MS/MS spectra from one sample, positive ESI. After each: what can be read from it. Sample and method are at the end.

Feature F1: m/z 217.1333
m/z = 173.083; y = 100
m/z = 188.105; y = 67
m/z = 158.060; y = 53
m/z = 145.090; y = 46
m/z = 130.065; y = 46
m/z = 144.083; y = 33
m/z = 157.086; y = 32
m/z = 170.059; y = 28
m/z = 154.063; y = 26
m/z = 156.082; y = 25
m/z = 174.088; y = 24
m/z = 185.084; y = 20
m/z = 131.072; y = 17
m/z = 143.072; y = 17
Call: Main product ions: 188.105 C12H14NO+, 158.060 C10H8NO+. Ion formula C13H17N2O+; adduct and structure open. (p = 1.00). Retention 207 s.

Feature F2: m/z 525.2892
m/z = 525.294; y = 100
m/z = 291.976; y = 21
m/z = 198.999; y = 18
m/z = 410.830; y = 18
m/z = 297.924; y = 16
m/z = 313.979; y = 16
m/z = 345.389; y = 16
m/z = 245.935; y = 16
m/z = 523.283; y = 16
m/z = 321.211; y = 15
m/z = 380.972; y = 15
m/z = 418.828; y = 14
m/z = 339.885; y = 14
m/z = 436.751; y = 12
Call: Unassigned. Retention 212 s.

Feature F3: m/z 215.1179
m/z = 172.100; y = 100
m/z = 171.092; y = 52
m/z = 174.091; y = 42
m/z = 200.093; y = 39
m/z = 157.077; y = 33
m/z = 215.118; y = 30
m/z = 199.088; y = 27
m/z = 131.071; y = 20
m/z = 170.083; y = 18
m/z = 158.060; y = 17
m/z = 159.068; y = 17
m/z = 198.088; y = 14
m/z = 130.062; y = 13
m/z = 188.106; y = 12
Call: Assigned ions: 174.091 C11H12NO+, 171.092 C11H11N2+. Ion formula C13H15N2O+; adduct and structure open. Class: Harmala alkaloids. (p = 1.00). Retention 217 s.

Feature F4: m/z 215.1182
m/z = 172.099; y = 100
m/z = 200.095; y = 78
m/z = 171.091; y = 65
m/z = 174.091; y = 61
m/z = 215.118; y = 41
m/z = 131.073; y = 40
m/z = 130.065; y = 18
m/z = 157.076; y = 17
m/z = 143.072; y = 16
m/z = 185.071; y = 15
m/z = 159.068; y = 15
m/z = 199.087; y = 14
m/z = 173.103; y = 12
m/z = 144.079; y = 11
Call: Fragments: 199.087 C12H11N2O+, 185.071 C11H9N2O+, 174.091 C11H12NO+, 171.091 C11H11N2+, 157.076 C10H9N2+, 130.065 C9H8N+. Ion formula C13H15N2O+; adduct and structure open. (p = 1.00). Retention 218 s.

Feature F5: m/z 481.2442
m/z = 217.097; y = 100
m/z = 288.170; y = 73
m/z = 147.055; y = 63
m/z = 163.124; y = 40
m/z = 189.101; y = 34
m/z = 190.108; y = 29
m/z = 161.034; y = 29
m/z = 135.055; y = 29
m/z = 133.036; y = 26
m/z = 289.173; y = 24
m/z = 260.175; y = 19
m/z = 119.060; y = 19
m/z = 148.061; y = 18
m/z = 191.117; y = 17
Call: Fragments: 288.170 C16H22N3O2+, 217.097 C12H13N2O2+. C26H32N4O5, [M+H]+: CC(C)C(NC(=O)N1c2ccccc2NC(=O)C1C(C)C)C(=O)NC(Cc1ccccc1)C(=O)O or an isomer (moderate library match). Retention 286 s.

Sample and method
MS platform: maXis
Method: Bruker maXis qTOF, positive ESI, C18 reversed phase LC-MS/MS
Material: natural product library compound MLS000697730
Run type: standard
Study: NIH Natural Products Library
